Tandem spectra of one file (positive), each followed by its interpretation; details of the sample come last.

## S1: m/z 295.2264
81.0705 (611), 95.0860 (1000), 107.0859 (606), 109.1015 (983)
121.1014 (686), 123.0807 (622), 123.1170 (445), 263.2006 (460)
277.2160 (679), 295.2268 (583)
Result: The ion is C18H31O3+. Estimated probability 1.00. Elutes at 633 s.
Peak formulas, by exact mass: m/z 295.2268 C18H31O3+ precursor | m/z 277.2160 C18H29O2+ loss of H2O | m/z 263.2006 C17H27O2+ loss of CH4O | m/z 123.1170 C9H15+ | m/z 109.1015 C8H13+ | m/z 107.0859 C8H11+ | m/z 95.0860 C7H11+ | m/z 81.0705 C6H9+

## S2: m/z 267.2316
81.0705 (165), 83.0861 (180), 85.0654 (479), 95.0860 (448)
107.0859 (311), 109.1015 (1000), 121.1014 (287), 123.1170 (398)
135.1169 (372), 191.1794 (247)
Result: Likely formula C17H30O2 ([M+H]+, ion C17H31O2+). Estimated probability 0.80. Elutes at 621 s.
Peak formulas, by exact mass: m/z 191.1794 C14H23+ loss of C3H8O2 | m/z 135.1169 C10H15+ | m/z 123.1170 C9H15+ | m/z 109.1015 C8H13+ | m/z 107.0859 C8H11+ | m/z 95.0860 C7H11+ | m/z 85.0654 C5H9O+ | m/z 83.0861 C6H11+ | m/z 81.0705 C6H9+

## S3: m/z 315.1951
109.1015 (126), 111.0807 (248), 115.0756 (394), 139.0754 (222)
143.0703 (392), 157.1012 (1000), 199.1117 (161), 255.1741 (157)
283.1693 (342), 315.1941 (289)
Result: The ion is C20H27O3+. Estimated probability 1.00. Elutes at 630 s.
Peak formulas, by exact mass: m/z 315.1941 C20H27O3+ precursor | m/z 283.1693 C19H23O2+ loss of CH4O | m/z 255.1741 C18H23O+ loss of C2H4O2 | m/z 199.1117 C14H15O+ | m/z 157.1012 C12H13+ | m/z 143.0703 C7H11O3+ | m/z 139.0754 C8H11O2+ | m/z 115.0756 C6H11O2+ | m/z 111.0807 C7H11O+ | m/z 109.1015 C8H13+

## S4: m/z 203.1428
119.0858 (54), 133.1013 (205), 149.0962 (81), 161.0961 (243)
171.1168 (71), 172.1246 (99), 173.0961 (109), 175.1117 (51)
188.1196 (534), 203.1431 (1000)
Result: The ion is C14H19O+. Estimated probability 1.00. Elutes at 630 s.
Peak formulas, by exact mass: m/z 203.1431 C14H19O+ precursor | m/z 188.1196 C13H16O+• | m/z 175.1117 C12H15O+ loss of C2H4 | m/z 173.0961 C12H13O+ loss of C2H6 | m/z 172.1246 C13H16+• | m/z 171.1168 C13H15+ loss of CH4O | m/z 161.0961 C11H13O+ loss of C3H6 | m/z 149.0962 C10H13O+ loss of C4H6 | m/z 119.0858 C9H11+ loss of C5H8O

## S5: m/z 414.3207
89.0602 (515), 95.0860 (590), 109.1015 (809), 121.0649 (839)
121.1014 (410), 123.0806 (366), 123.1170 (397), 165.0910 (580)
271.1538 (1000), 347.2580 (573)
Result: The ion is C23H44NO5+. Estimated probability 0.98. Elutes at 639 s.
Peak formulas, by exact mass: m/z 347.2580 C22H35O3+ loss of CH9NO2 | m/z 271.1538 C14H23O5+ | m/z 165.0910 C10H13O2+ | m/z 123.1170 C9H15+ | m/z 121.0649 C8H9O+ | m/z 109.1015 C8H13+ | m/z 95.0860 C7H11+

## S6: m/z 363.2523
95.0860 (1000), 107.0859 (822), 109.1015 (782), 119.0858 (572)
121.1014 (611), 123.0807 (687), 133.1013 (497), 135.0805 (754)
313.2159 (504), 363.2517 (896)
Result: The ion is C22H35O4+. Estimated probability 0.93. Elutes at 634 s.
Peak formulas, by exact mass: m/z 363.2517 C22H35O4+ precursor | m/z 313.2159 C21H29O2+ loss of CH6O2 | m/z 135.0805 C9H11O+ | m/z 119.0858 C9H11+ | m/z 109.1015 C8H13+ | m/z 107.0859 C8H11+ | m/z 95.0860 C7H11+

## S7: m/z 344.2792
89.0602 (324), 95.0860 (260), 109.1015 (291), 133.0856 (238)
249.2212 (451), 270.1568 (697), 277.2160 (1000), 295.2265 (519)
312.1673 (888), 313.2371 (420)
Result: The ion is C19H38NO4+. Estimated probability 0.99. Elutes at 639 s.
Peak formulas, by exact mass: m/z 313.2371 C18H33O4+ loss of CH5N | m/z 295.2265 C18H31O3+ loss of CH7NO | m/z 277.2160 C18H29O2+ loss of CH9NO2 | m/z 249.2212 C17H29O+ loss of C2H9NO3 | m/z 109.1015 C8H13+ | m/z 95.0860 C7H11+

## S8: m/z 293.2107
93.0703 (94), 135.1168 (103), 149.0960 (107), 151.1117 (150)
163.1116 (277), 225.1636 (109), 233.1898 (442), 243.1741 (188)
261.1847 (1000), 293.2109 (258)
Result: The ion is C18H29O3+. Estimated probability 1.00. Elutes at 623 s.
Peak formulas, by exact mass: m/z 293.2109 C18H29O3+ precursor | m/z 261.1847 C17H25O2+ loss of CH4O | m/z 243.1741 C17H23O+ loss of CH6O2 | m/z 233.1898 C16H25O+ loss of C2H4O2 | m/z 225.1636 C17H21+ loss of CH8O3 | m/z 163.1116 C11H15O+ | m/z 151.1117 C10H15O+ | m/z 149.0960 C10H13O+ | m/z 135.1168 C10H15+ | m/z 93.0703 C7H9+

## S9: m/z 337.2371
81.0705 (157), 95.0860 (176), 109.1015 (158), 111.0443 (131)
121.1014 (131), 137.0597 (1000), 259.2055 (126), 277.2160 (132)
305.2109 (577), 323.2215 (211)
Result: The ion is C20H33O4+. Estimated probability 1.00. Elutes at 625 s.
Peak formulas, by exact mass: m/z 323.2215 C19H31O4+ loss of CH2 | m/z 305.2109 C19H29O3+ loss of CH4O | m/z 277.2160 C18H29O2+ loss of C2H4O2 | m/z 259.2055 C18H27O+ loss of C2H6O3 | m/z 137.0597 C8H9O2+ | m/z 111.0443 C6H7O2+ | m/z 109.1015 C8H13+ | m/z 95.0860 C7H11+ | m/z 81.0705 C6H9+

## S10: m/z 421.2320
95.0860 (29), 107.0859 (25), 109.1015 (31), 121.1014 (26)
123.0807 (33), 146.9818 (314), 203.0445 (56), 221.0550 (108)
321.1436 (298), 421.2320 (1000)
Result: Likely formula C18H39O7P ([M+Na]+, ion C18H39NaO7P+). Class: Organic phosphoric acids and derivatives. Estimated probability 0.94. Elutes at 622 s.
Peak formulas, by exact mass: m/z 421.2320 C18H39NaO7P+ precursor | m/z 321.1436 C12H27NaO6P+ | m/z 221.0550 C6H15NaO5P+ | m/z 203.0445 C6H13NaO4P+ | m/z 146.9818 C2H5NaO4P+ | m/z 109.1015 C8H13+ | m/z 107.0859 C8H11+ | m/z 95.0860 C7H11+
Ranked candidates for C18H39O7P [M+Na]+: Tri(butoxyethyl)phosphate, CCCCOCCOP(=O)(OCCOCCCC)OCCOCCCC, p=0.16 | other, p=0.84

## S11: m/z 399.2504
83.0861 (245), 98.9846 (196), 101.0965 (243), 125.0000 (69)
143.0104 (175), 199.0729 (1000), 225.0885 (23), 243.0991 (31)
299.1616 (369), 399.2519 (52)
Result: C18H39O7P, seen as [M+H]+. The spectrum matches Tri(butoxyethyl)phosphate, CCCCOCCOP(=O)(OCCOCCCC)OCCOCCCC (MSI level 2). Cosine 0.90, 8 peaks. Elutes at 621 s.
Peak formulas, by exact mass: m/z 399.2519 C18H40O7P+ precursor | m/z 299.1616 C12H28O6P+ from *OP(=O)(OCCOCCCC)OCCOCCCC | m/z 243.0991 C8H20O6P+ | m/z 225.0885 C8H18O5P+ | m/z 199.0729 C6H16O5P+ | m/z 143.0104 C2H8O5P+ | m/z 125.0000 C2H6O4P+ | m/z 101.0965 C6H13O+ from *CCOCCCC | m/z 98.9846 H4O4P+ | m/z 83.0861 C6H11+

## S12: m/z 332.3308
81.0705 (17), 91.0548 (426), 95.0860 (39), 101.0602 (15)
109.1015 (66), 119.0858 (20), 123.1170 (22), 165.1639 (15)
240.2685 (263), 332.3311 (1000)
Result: Benzyl-dimethyl-tetradecylammonium, CCCCCCCCCCCCCC[N+](C)(C)Cc1ccccc1 or a close isomer (C23H42N, [M]+). Class: Benzene and substituted derivatives. Estimated probability 0.91. Elutes at 636 s.
Peak formulas, by exact mass: m/z 332.3311 C23H42N+ precursor | m/z 240.2685 C16H34N+ loss of C7H8 | m/z 123.1170 C9H15+ | m/z 119.0858 C9H11+ | m/z 109.1015 C8H13+ | m/z 95.0860 C7H11+ | m/z 91.0548 C7H7+ | m/z 81.0705 C6H9+
Ranked candidates for C23H42N [M]+: Benzyl-dimethyl-tetradecylammonium, CCCCCCCCCCCCCC[N+](C)(C)Cc1ccccc1, p=0.91 | other, p=0.09

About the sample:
Source given for the study: environmental samples
Mass spectrometer: Q Exactive
This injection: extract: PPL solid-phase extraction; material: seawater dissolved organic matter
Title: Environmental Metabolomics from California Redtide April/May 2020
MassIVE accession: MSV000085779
